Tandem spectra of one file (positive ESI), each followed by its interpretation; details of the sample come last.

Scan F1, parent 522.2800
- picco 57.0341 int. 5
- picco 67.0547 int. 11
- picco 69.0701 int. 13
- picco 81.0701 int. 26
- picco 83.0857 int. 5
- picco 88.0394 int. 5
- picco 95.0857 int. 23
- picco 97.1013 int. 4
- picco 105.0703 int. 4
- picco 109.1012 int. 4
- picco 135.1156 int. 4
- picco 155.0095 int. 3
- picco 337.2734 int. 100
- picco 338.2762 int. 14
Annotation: Ion formula C24H45NO9P+; adduct and structure open. Class: Glycerophospholipids. Eluted at 5.8 min.
Peak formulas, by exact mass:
57.0341: C3H5O+
67.0547: C5H7+
69.0701: C5H9+
81.0701: C6H9+
83.0857: C6H11+
88.0394: C3H6NO2+
95.0857: C7H11+
97.1013: C7H13+
109.1012: C8H13+
337.2734: C21H37O3+

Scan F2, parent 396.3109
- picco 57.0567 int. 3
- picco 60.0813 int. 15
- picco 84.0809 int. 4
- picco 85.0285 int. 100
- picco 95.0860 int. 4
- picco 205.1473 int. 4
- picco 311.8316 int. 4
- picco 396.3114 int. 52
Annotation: Ion formula C23H42NO4+; adduct and structure open. Class: Fatty Acyls. Eluted at 5.9 min.
Peak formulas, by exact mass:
60.0813: C3H10N+
85.0285: C4H5O2+
396.3114: precursor

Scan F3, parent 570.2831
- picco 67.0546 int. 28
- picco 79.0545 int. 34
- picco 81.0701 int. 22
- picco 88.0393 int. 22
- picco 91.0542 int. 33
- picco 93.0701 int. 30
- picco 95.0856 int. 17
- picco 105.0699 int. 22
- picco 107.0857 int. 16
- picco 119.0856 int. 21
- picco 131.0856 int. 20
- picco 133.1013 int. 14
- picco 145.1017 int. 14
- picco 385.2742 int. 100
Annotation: [M+H]+ of C28H44NO9P. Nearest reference: LPS 22:6; the fit is partial. The chain is known only by its carbons and double bonds. Class: lysophosphatidylserine. Eluted at 5.9 min.
Peak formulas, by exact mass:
91.0542: C7H7+
93.0701: C7H9+
95.0856: C7H11+
105.0699: C8H9+
107.0857: C8H11+
119.0856: C9H11+
131.0856: C10H11+
133.1013: C10H13+
145.1017: C11H13+
385.2742: C25H37O3+

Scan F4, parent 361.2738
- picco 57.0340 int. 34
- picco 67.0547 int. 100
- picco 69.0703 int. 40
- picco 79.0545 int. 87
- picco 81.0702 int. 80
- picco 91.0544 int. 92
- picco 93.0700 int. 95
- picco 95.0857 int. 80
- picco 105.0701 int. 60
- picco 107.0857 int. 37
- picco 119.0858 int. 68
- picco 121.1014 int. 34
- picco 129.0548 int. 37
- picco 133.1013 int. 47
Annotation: Ion formula C23H37O3+; adduct and structure open. Eluted at 5.9 min.
Peak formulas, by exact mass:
57.0340: C3H5O+
67.0547: C5H7+
69.0703: C5H9+
79.0545: C6H7+
81.0702: C6H9+
91.0544: C7H7+
93.0700: C7H9+
95.0857: C7H11+
105.0701: C8H9+
107.0857: C8H11+
119.0858: C9H11+
121.1014: C9H13+
129.0548: C6H9O3+
133.1013: C10H13+

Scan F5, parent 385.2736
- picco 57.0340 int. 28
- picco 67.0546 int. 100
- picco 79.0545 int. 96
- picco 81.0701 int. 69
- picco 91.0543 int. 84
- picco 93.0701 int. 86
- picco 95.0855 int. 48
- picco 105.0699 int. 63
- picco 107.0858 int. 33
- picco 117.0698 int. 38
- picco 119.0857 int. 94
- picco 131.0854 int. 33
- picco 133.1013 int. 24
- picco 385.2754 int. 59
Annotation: Ion formula C25H37O3+; adduct and structure open. Eluted at 5.9 min.
Peak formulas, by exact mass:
57.0340: C3H5O+
67.0546: C5H7+
79.0545: C6H7+
81.0701: C6H9+
91.0543: C7H7+
93.0701: C7H9+
95.0855: C7H11+
105.0699: C8H9+
107.0858: C8H11+
117.0698: C9H9+
119.0857: C9H11+
131.0854: C10H11+
133.1013: C10H13+
385.2754: precursor

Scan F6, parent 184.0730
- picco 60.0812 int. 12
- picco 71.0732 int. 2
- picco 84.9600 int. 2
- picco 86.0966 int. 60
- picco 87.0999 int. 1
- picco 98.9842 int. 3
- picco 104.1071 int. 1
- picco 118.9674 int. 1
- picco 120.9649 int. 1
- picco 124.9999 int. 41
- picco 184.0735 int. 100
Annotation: Ion formula C5H15NO4P+; adduct and structure open. Possibly formed in the source. Eluted at 5.9 min.
Peak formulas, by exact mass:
60.0812: C3H10N+
86.0966: C5H12N+ loss of H3PO4
98.9842: H4O4P+ loss of C5H11N
124.9999: C2H6O4P+ loss of C3H9N
184.0735: precursor

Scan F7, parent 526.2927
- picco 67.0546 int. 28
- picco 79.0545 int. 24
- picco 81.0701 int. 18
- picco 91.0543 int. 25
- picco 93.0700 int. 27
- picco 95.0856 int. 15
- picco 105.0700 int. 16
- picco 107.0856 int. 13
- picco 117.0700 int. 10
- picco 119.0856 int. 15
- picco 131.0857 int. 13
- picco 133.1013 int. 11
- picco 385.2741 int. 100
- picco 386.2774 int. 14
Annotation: lysophosphatidylethanolamine; LPE 22:6; C27H44NO7P; [M+H]+. Eluted at 5.9 min.
Peak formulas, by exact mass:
67.0546: C5H7+
79.0545: C6H7+
81.0701: C6H9+
91.0543: C7H7+
93.0700: C7H9+
95.0856: C7H11+
105.0700: C8H9+
107.0856: C8H11+
117.0700: C9H9+
119.0856: C9H11+
131.0857: C10H11+
133.1013: C10H13+
385.2741: C25H37O3+

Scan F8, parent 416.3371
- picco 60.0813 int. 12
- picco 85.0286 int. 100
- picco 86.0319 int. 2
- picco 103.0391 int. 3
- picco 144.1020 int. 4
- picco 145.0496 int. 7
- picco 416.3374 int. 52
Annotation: [M+H]+ of CAR 16:0;O, C23H45NO5 (rule-based lipid annotation). Only the carbons, unsaturation and extra oxygens of the chain are known. Eluted at 6.0 min.
Peak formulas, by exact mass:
60.0813: C3H10N+
85.0286: C4H5O2+
145.0496: C6H9O4+
416.3374: precursor

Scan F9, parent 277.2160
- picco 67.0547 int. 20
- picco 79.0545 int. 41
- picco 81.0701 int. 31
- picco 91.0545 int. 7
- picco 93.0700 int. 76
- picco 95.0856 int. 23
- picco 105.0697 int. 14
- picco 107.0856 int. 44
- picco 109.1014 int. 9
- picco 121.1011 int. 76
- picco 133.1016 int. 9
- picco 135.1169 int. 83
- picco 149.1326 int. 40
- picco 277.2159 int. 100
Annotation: Ion formula C18H29O2+; adduct and structure open. Class: Fatty Acyls. Eluted at 6.0 min.
Peak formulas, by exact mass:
67.0547: C5H7+
79.0545: C6H7+
81.0701: C6H9+
91.0545: C7H7+
93.0700: C7H9+
95.0856: C7H11+
105.0697: C8H9+
107.0856: C8H11+
109.1014: C8H13+
121.1011: C9H13+
133.1016: C10H13+
135.1169: C10H15+
149.1326: C11H17+
277.2159: precursor

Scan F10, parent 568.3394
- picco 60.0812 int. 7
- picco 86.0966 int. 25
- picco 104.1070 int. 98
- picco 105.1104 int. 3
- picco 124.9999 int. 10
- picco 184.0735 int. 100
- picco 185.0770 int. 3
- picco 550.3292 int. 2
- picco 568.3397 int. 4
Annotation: Level 3: LPC 22:6 | C30H50NO7P | [M+H]+. The chain is known only by its carbons and double bonds. Eluted at 6.0 min.
Peak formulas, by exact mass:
60.0812: C3H10N+
86.0966: C5H12N+
104.1070: C5H14NO+
124.9999: C2H6O4P+
184.0735: C5H15NO4P+
568.3397: precursor

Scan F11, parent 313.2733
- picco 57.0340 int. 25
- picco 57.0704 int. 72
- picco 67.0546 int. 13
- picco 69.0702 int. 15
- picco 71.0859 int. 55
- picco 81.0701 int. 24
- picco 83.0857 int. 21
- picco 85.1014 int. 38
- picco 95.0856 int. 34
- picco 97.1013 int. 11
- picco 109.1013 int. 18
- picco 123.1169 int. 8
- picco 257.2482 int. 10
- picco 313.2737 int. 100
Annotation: Ion formula C19H37O3+; adduct and structure open. Class: Glycerolipids. Possibly formed in the source. Eluted at 6.1 min.
Peak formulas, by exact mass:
57.0340: C3H5O+
57.0704: C4H9+
67.0546: C5H7+
69.0702: C5H9+
71.0859: C5H11+
81.0701: C6H9+
83.0857: C6H11+
85.1014: C6H13+
95.0856: C7H11+
97.1013: C7H13+
109.1013: C8H13+
123.1169: C9H15+
257.2482: C16H33O2+ loss of C3H4O
313.2737: precursor

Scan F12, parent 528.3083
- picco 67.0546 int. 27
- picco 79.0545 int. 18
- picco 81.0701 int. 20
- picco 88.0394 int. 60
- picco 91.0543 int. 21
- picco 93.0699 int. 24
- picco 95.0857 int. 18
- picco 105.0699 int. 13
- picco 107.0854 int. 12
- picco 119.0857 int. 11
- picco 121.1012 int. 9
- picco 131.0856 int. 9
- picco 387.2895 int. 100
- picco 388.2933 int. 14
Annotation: lysophosphatidylethanolamine; LPE 22:5; C27H46NO7P; [M+H]+. The chain is known only by its carbons and double bonds. Eluted at 6.1 min.
Peak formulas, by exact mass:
67.0546: C5H7+
79.0545: C6H7+
81.0701: C6H9+
88.0394: C3H6NO2+
91.0543: C7H7+
93.0699: C7H9+
95.0857: C7H11+
105.0699: C8H9+
107.0854: C8H11+
119.0857: C9H11+
121.1012: C9H13+
131.0856: C10H11+
387.2895: C25H39O3+

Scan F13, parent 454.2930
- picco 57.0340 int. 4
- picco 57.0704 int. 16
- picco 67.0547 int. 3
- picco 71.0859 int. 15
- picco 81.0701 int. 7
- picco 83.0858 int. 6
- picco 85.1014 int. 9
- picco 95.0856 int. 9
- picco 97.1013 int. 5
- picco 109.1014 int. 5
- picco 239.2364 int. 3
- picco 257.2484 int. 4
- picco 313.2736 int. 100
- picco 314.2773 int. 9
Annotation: LPE 16:0, C21H44NO7P, [M+H]+; lysophosphatidylethanolamine by its class-specific fragments. Eluted at 6.1 min.
Peak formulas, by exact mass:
57.0704: C4H9+
71.0859: C5H11+
81.0701: C6H9+
83.0858: C6H11+
85.1014: C6H13+
95.0856: C7H11+
97.1013: C7H13+
109.1014: C8H13+
313.2736: C19H37O3+

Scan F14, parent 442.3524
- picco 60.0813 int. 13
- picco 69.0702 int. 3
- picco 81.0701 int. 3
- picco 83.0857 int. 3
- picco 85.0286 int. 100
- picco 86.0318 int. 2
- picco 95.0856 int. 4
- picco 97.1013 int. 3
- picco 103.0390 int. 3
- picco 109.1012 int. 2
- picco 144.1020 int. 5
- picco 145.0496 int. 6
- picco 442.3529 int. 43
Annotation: CAR 18:1;O, C25H47NO5, [M+H]+; acylcarnitine by its class-specific fragments. The places of the oxygens and of any double bond are not determined. Eluted at 6.1 min.
Peak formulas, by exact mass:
60.0813: C3H10N+
85.0286: C4H5O2+
144.1020: C7H14NO2+
145.0496: C6H9O4+
442.3529: precursor

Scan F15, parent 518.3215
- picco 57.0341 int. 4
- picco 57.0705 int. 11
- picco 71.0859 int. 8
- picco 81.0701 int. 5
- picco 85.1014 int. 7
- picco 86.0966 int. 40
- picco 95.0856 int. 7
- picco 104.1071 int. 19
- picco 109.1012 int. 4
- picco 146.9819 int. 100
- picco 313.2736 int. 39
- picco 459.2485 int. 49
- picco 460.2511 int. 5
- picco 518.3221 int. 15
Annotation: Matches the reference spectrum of LPC 16:0: C24H50NO7P, ion [M+Na]+. (lysophosphatidylcholine). Eluted at 6.1 min.
Peak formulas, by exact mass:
57.0341: C3H5O+
57.0705: C4H9+
71.0859: C5H11+
81.0701: C6H9+
85.1014: C6H13+
86.0966: C5H12N+
95.0856: C7H11+
104.1071: C5H14NO+
109.1012: C8H13+
146.9819: C2H5NaO4P+
313.2736: C19H37O3+
459.2485: C21H41NaO7P+ loss of C3H9N
518.3221: precursor

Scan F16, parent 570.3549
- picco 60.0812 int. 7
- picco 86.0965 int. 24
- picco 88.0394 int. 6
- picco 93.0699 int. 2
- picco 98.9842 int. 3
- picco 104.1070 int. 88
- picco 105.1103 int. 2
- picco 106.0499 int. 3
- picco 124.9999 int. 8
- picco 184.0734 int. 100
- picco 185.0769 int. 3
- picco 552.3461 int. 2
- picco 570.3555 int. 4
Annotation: Fragments are those of a lysophosphatidylcholine. Mass fits LPC 22:5, C30H52NO7P, as [M+H]+. Eluted at 6.2 min.
Peak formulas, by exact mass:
60.0812: C3H10N+
86.0965: C5H12N+
88.0394: C3H6NO2+
104.1070: C5H14NO+
124.9999: C2H6O4P+
184.0734: C5H15NO4P+
570.3555: precursor

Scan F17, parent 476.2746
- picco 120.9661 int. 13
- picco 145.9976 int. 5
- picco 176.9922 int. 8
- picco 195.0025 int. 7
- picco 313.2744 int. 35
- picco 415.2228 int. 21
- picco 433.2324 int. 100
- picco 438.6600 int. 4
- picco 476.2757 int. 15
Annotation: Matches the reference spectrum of LPE 16:0: C21H44NO7P, ion [M+Na]+. The spectrum gives chain length, not branching or attachment site. Class: lysophosphatidylethanolamine. Eluted at 6.2 min.
Peak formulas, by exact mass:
145.9976: C2H6NNaO3P+
176.9922: C3H7NaO5P+
195.0025: C3H9NaO6P+
313.2744: C19H37O3+
415.2228: C19H37NaO6P+ loss of C2H7NO
433.2324: C19H39NaO7P+ loss of C2H5N
476.2757: precursor

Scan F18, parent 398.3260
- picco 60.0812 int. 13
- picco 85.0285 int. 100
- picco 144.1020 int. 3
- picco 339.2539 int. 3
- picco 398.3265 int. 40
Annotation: CAR 16:1, C23H43NO4, [M+H]+; acylcarnitine by its class-specific fragments. Eluted at 6.2 min.
Peak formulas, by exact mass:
60.0812: C3H10N+
85.0285: C4H5O2+
398.3265: precursor

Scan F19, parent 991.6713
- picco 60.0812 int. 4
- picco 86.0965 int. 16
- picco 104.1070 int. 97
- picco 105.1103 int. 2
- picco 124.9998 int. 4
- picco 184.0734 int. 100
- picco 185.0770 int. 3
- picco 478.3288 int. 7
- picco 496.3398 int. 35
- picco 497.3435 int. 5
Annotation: Ion formula C48H101N2O14P2+; adduct and structure open. Class: Glycerophospholipids. Eluted at 6.2 min.
Peak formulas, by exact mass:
60.0812: C3H10N+
86.0965: C5H12N+
104.1070: C5H14NO+
184.0734: C5H15NO4P+
478.3288: C24H49NO6P+
496.3398: C24H51NO7P+

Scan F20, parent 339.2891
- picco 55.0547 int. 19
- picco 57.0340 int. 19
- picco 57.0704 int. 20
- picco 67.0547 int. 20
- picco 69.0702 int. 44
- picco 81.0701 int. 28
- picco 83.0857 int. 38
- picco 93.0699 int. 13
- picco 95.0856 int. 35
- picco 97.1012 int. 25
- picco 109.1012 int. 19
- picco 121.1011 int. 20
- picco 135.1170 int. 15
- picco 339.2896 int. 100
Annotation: Ion formula C21H39O3+; adduct and structure open. Class: Glycerolipids. Eluted at 6.2 min.
Peak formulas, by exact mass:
55.0547: C4H7+
57.0340: C3H5O+
57.0704: C4H9+
67.0547: C5H7+
69.0702: C5H9+
81.0701: C6H9+
83.0857: C6H11+
93.0699: C7H9+
95.0856: C7H11+
97.1012: C7H13+
109.1012: C8H13+
121.1011: C9H13+
135.1170: C10H15+
339.2896: precursor

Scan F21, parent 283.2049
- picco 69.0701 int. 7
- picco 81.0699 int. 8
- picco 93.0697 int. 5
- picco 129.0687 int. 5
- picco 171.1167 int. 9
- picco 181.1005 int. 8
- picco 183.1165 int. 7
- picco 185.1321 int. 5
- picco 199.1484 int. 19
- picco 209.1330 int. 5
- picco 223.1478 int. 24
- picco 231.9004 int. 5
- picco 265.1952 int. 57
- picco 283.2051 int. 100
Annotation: Ion formula C20H27O+; adduct and structure open. Eluted at 6.3 min.
Peak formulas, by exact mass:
69.0701: C5H9+
81.0699: C6H9+
93.0697: C7H9+
171.1167: C13H15+
181.1005: C14H13+
183.1165: C14H15+
185.1321: C14H17+ loss of C6H10O
199.1484: C15H19+ loss of C5H8O
209.1330: C16H17+ loss of C4H10O
223.1478: C17H19+ loss of C3H8O
265.1952: C20H25+ loss of H2O
283.2051: precursor

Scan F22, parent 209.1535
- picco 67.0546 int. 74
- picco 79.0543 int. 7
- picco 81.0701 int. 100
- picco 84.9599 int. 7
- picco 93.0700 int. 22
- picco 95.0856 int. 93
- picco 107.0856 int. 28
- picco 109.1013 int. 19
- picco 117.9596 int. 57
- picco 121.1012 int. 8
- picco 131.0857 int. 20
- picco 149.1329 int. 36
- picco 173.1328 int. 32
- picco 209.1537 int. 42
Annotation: Ion formula C13H21O2+; adduct and structure open. Eluted at 6.3 min.
Peak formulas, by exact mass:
67.0546: C5H7+
79.0543: C6H7+
81.0701: C6H9+
93.0700: C7H9+
95.0856: C7H11+
107.0856: C8H11+
109.1013: C8H13+
121.1012: C9H13+ loss of C4H8O2
131.0857: C10H11+ loss of C3H10O2
149.1329: C11H17+ loss of C2H4O2
173.1328: C13H17+ loss of 2 H2O
209.1537: precursor

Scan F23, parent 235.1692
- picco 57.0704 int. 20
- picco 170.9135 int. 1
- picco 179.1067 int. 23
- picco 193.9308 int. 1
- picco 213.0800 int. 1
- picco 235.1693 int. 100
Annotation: C15H23O2+; most likely C15H22O2 as [M+H]+. No structure assigned. Eluted at 6.3 min.
Peak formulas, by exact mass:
57.0704: C4H9+
179.1067: C11H15O2+ loss of C4H8
235.1693: precursor
Chance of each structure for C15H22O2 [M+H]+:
44% 3,5-Ditert-butyl-4-hydroxybenzaldehyde, CC(C)(C)c1cc(C=O)cc(C(C)(C)C)c1O
8% 3,5-Di-tert-butylsalicylaldehyde, CC(C)(C)c1cc(C=O)c(O)c(C(C)(C)C)c1
4% 6-tert-butyl-2,2-dimethyl-3,4-dihydrochromen-7-ol, CC1(C)CCc2cc(C(C)(C)C)c(O)cc2O1
44% other

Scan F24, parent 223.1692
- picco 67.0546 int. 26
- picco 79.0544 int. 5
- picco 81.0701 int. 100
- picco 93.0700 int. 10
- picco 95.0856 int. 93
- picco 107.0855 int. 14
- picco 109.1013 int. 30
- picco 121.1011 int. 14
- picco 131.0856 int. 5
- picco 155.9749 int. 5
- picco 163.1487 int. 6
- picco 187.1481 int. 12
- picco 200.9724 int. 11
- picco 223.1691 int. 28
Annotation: Ion formula C14H23O2+; adduct and structure open. Eluted at 6.3 min.
Peak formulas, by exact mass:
67.0546: C5H7+
79.0544: C6H7+
81.0701: C6H9+
93.0700: C7H9+
95.0856: C7H11+
107.0855: C8H11+
109.1013: C8H13+
121.1011: C9H13+
163.1487: C12H19+ loss of C2H4O2
187.1481: C14H19+ loss of 2 H2O
223.1691: precursor

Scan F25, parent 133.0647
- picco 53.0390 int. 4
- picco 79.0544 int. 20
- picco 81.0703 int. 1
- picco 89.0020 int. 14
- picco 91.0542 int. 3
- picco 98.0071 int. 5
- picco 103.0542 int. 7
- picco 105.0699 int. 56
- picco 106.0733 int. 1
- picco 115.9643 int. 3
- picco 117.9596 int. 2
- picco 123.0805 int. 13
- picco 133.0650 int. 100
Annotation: Ion formula C9H9O+; adduct and structure open. Class: Benzene and substituted derivatives. Eluted at 6.3 min.
Peak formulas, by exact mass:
53.0390: C4H5+ loss of C5H4O
79.0544: C6H7+ loss of C3H2O
91.0542: C7H7+ loss of C2H2O
103.0542: C8H7+ loss of CH2O
105.0699: C8H9+ loss of CO
133.0650: precursor

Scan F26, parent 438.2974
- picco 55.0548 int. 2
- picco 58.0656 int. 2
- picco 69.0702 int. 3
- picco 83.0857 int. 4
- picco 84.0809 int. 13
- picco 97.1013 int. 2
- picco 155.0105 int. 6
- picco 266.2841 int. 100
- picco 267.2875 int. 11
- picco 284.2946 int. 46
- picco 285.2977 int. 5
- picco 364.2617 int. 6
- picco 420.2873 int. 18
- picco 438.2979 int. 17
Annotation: C21H44NO6P, seen as [M+H]+: LPE O-16:1. (ether lysophosphatidylethanolamine). Eluted at 6.4 min.
Peak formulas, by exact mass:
83.0857: C6H11+
84.0809: C5H10N+
97.1013: C7H13+
155.0105: C3H8O5P+
266.2841: C18H36N+
284.2946: C18H38NO+
364.2617: C18H39NO4P+ loss of C3H6O2
420.2873: C21H43NO5P+ loss of H2O
438.2979: precursor

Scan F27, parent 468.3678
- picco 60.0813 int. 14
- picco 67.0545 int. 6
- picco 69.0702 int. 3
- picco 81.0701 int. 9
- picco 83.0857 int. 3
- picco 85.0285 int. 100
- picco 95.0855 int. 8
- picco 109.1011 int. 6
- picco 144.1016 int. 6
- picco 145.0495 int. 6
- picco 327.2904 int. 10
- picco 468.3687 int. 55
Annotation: acylcarnitine; CAR 20:2;O; C27H49NO5; [M+H]+. Only the carbons, unsaturation and extra oxygens of the chain are known. Eluted at 6.4 min.
Peak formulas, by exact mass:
60.0813: C3H10N+
67.0545: C5H7+
81.0701: C6H9+
85.0285: C4H5O2+
95.0855: C7H11+
109.1011: C8H13+
144.1016: C7H14NO2+
145.0495: C6H9O4+
327.2904: C20H39O3+
468.3687: precursor

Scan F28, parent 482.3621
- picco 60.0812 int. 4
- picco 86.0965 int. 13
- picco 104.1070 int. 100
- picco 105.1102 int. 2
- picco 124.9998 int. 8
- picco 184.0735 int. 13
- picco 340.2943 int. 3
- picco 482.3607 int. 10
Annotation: LPC O-16:0, C24H52NO6P, [M+H]+ (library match). (ether lysophosphatidylcholine). Eluted at 6.4 min.
Peak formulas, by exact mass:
60.0812: C3H10N+
86.0965: C5H12N+
104.1070: C5H14NO+
124.9998: C2H6O4P+
184.0735: C5H15NO4P+
482.3607: precursor

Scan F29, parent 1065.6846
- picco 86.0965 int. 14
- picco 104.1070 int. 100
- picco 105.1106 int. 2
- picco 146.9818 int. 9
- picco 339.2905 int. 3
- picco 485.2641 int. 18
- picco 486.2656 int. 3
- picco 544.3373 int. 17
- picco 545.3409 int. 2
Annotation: Ion formula C52H104N2NaO14P2+; adduct and structure open. Class: Glycerophospholipids. Eluted at 6.4 min.
Peak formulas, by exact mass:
86.0965: C5H12N+
104.1070: C5H14NO+
146.9818: C2H5NaO4P+

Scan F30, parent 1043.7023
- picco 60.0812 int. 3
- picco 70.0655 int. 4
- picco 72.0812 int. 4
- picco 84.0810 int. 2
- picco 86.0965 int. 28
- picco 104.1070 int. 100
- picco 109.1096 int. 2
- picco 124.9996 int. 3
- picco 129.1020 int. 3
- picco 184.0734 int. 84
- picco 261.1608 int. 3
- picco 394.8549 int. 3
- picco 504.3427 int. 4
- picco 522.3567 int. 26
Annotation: Ion formula C52H105N2O14P2+; adduct and structure open. Class: Glycerophospholipids. Eluted at 6.4 min.
Peak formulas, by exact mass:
70.0655: C4H8N+
86.0965: C5H12N+
104.1070: C5H14NO+
184.0734: C5H15NO4P+

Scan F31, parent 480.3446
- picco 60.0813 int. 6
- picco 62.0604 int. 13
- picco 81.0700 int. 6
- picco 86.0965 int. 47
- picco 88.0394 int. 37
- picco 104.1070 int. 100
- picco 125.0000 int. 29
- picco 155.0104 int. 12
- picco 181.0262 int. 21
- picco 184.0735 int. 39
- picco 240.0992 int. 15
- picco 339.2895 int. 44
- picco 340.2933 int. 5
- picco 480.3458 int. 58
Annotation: C24H51NO6P+; most likely C24H50NO6P as [M+H]+. No structure assigned. Class: Glycerophospholipids. Eluted at 6.4 min.
Peak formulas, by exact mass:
60.0813: C3H10N+
62.0604: C2H8NO+
81.0700: C6H9+
86.0965: C5H12N+
88.0394: C3H6NO2+
104.1070: C5H14NO+
125.0000: C2H6O4P+
155.0104: C3H8O5P+
181.0262: C5H10O5P+
184.0735: C5H15NO4P+
240.0992: C8H19NO5P+
339.2895: C21H39O3+
480.3458: precursor

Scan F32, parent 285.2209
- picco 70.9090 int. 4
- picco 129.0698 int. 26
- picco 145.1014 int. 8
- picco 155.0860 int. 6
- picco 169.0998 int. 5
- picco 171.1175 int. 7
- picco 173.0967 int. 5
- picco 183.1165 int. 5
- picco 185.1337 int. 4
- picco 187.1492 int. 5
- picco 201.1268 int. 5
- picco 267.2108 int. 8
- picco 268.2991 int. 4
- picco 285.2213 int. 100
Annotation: Ion formula C20H29O+; adduct and structure open. Eluted at 6.4 min.
Peak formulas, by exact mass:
129.0698: C10H9+
145.1014: C11H13+
155.0860: C12H11+
171.1175: C13H15+
173.0967: C12H13O+
183.1165: C14H15+
187.1492: C14H19+ loss of C6H10O
201.1268: C14H17O+ loss of C6H12
267.2108: C20H27+ loss of H2O
285.2213: precursor
Chance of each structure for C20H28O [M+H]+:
10% C=C1C=C2C=CC3C4CCCC4(C)CCC3C2(C)CC1O
7% C=C1C=C2C=CC3C(CCC4(C)C(O)CCC34)C2(C)CC1
3% Cc1ccc2c(c1)CCC1C2C(O)CC2(C)C(C)CCC12
80% other

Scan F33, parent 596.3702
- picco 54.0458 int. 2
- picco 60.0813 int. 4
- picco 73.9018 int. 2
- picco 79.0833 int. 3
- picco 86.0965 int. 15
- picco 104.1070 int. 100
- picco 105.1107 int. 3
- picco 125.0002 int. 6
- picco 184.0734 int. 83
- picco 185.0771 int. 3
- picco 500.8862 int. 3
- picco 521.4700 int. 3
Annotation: LPC 24:6, C32H54NO7P, [M+H]+; lysophosphatidylcholine by its class-specific fragments. Eluted at 6.4 min.
Peak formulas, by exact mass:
86.0965: C5H12N+
104.1070: C5H14NO+
125.0002: C2H6O4P+
184.0734: C5H15NO4P+

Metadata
Organism or sample type: Mus musculus
Acquired on: Q Exactive
Preparation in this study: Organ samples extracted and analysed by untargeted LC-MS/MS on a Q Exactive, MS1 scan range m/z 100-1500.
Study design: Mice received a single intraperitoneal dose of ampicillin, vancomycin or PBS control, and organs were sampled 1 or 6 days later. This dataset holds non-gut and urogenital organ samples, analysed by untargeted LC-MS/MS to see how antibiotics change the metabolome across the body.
This injection: material: spleen; sex: female
Title: ABX 3D Mouse Plates 22-28
Keywords: 3DMouse
